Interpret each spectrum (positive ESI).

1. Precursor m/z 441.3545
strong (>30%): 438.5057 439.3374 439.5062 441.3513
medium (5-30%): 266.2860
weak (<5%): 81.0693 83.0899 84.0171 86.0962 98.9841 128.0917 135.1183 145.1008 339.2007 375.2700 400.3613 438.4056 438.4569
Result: Unassigned. Observed at 4.4 min.

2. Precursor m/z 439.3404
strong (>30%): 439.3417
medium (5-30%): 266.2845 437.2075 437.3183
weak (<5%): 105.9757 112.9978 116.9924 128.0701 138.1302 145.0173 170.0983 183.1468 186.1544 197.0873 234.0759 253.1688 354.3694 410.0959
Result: Unassigned. Observed at 4.5 min.

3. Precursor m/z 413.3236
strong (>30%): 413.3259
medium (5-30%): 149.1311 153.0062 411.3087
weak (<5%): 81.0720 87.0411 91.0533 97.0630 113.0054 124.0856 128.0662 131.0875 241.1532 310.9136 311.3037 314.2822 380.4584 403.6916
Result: Unknown. Observed at 4.5 min.

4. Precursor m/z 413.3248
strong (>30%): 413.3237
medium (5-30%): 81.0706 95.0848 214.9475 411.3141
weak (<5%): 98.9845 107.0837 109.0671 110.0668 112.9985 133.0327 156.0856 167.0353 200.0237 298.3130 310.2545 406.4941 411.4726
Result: No confident match or formula. Observed at 4.5 min.

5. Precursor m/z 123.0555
strong (>30%): 80.0493 [C5H6N+ (loss of HNCO)] 123.0553 [precursor]
medium (5-30%): 78.0348 [C5H4N+ (loss of CH3NO)] 96.0437 [C5H6NO+ (loss of HCN)]
weak (<5%): 106.0302
Result: Nicotinamide, NC(=O)c1cccnc1; C6H6N2O, [M+H]+. No standard was run. Observed at 4.5 min.
Possible structures for C6H6N2O [M+H]+ (probability): Nicotinamide, NC(=O)c1cccnc1 0.91; something else 0.09

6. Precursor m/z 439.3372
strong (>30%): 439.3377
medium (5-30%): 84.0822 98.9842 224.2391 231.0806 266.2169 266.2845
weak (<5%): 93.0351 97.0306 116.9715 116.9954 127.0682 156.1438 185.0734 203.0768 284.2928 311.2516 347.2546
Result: Unassigned. Observed at 4.6 min.

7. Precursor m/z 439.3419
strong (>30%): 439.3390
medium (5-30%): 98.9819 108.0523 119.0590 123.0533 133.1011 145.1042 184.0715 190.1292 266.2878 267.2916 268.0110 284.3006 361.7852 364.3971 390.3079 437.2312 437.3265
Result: Unassigned. Observed at 4.6 min.

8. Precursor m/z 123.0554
strong (>30%): 80.0492 [C5H6N+ (loss of HNCO)] 123.0555 [precursor]
medium (5-30%): 78.0337 [C5H4N+ (loss of CH3NO)] 96.0448 [C5H6NO+ (loss of HCN)]
weak (<5%): 81.0547 83.0620 105.0442
Result: Nicotinamide, NC(=O)c1cccnc1; C6H6N2O, [M+H]+. No standard was run. Likely class: Pyridines and derivatives. Observed at 4.8 min.
Possible structures for C6H6N2O [M+H]+ (probability): Nicotinamide, NC(=O)c1cccnc1 0.90; something else 0.10

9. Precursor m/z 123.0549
strong (>30%): 80.0493 [C5H6N+ (loss of HNCO)] 123.0553 [precursor]
medium (5-30%): 78.0333 [C5H4N+ (loss of CH3NO)] 96.0447 [C5H6NO+ (loss of HCN)] 106.0254
weak (<5%): 81.0550 105.0454
Result: Nicotinamide, NC(=O)c1cccnc1; C6H6N2O, [M+H]+. No standard was run. Likely class: Pyridines and derivatives. Observed at 4.8 min.
Possible structures for C6H6N2O [M+H]+ (probability): Nicotinamide, NC(=O)c1cccnc1 0.91; something else 0.09

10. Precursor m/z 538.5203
strong (>30%): 264.2688 [C18H34N+]
medium (5-30%): 79.0540 [C6H7+] 81.0692 [C6H9+] 82.0653 [C5H8N+] 96.0802 [C6H10N+] 262.2495 265.2701 282.2789 [C18H36NO+] 283.2745 520.5149
weak (<5%): 81.0575 83.0671 95.0720 109.0836 110.0964 252.2683 253.2732 256.2661
Result: Lipid: Cer 18:1;O2/16:0 (C34H67NO3, [M+H]+). Observed at 5.2 min.

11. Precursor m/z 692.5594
strong (>30%): 184.0730 [C5H15NO4P+]
medium (5-30%): 86.0964 [C5H12N+] 124.9998 [C2H6O4P+] 185.0764
weak (<5%): 104.1067
Result: Lipid: PC O-30:0 (C38H78NO7P, [M+H]+). Sum composition; the individual chains are not resolved. Observed at 5.2 min.

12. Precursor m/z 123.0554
strong (>30%): 80.0500 [C5H6N+ (loss of HNCO)] 123.0555 [precursor]
medium (5-30%): 78.0333 [C5H4N+ (loss of CH3NO)] 96.0446 [C5H6NO+ (loss of HCN)]
weak (<5%): 81.0525 83.0612 105.0434 105.0687 106.0246
Result: Nicotinamide, NC(=O)c1cccnc1; C6H6N2O, [M+H]+. No standard was run. Likely class: Pyridines and derivatives. Observed at 5.3 min.
Possible structures for C6H6N2O [M+H]+ (probability): Nicotinamide, NC(=O)c1cccnc1 0.90; something else 0.10

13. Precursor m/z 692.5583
strong (>30%): 184.0739 [C5H15NO4P+]
medium (5-30%): 86.0969 [C5H12N+] 125.0002 [C2H6O4P+] 185.0777
weak (<5%): 98.9853 104.1072 692.5663 [precursor]
Result: [M+H]+ of PC O-30:0, C38H78NO7P (rule-based lipid annotation). Observed at 5.4 min.

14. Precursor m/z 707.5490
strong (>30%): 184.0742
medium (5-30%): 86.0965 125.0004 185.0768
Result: Unknown. Observed at 5.6 min.

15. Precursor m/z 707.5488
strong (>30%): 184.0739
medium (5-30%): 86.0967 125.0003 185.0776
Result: Unknown. Observed at 5.7 min.

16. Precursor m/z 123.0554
strong (>30%): 80.0494 [C5H6N+ (loss of HNCO)] 123.0554 [precursor]
medium (5-30%): 78.0362 96.0443 [C5H6NO+ (loss of HCN)]
weak (<5%): 79.0412 81.0530 83.0605 106.0292 [C6H4NO+ (loss of NH3)]
Result: Nicotinamide, NC(=O)c1cccnc1; C6H6N2O, [M+H]+. No standard was run. Likely class: Pyridines and derivatives. Observed at 5.8 min.
Possible structures for C6H6N2O [M+H]+ (probability): Nicotinamide, NC(=O)c1cccnc1 0.90; something else 0.10

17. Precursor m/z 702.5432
strong (>30%): 86.0960 [C5H12N+] 184.0728 [C5H15NO4P+]
medium (5-30%): 124.9997 [C2H6O4P+] 185.0769 339.2901 [C21H39O3+]
weak (<5%): 81.0704 [C6H9+] 83.0851 95.0854 98.9838 104.1052 143.0098 337.2715
Result: The ion is C39H77NO7P+. Observed at 6.0 min.

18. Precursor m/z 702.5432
strong (>30%): 86.0963 [C5H12N+] 184.0733 [C5H15NO4P+]
medium (5-30%): 124.9999 [C2H6O4P+] 339.2904 [C21H39O3+]
weak (<5%): 79.0538 81.0706 83.0849 95.0849 104.1080 185.0761 266.2846
Result: The ion is C39H77NO7P+. Observed at 6.0 min.

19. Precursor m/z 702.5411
strong (>30%): 184.0732 [C5H15NO4P+]
medium (5-30%): 86.0965 [C5H12N+] 124.9993 [C2H6O4P+] 339.2881 [C21H39O3+]
weak (<5%): 81.0701 83.0848 93.0693 95.0850 [C7H11+] 97.1007 104.1070 185.0792 264.2681 266.2842 308.2969 340.2931 364.2595
Result: The ion is C39H77NO7P+. Observed at 6.0 min.

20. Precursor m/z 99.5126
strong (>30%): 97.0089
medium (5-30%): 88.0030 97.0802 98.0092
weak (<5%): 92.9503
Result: No annotation. Observed at 6.2 min.

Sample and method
Organism: Mus musculus
Instrument: maXis
Project: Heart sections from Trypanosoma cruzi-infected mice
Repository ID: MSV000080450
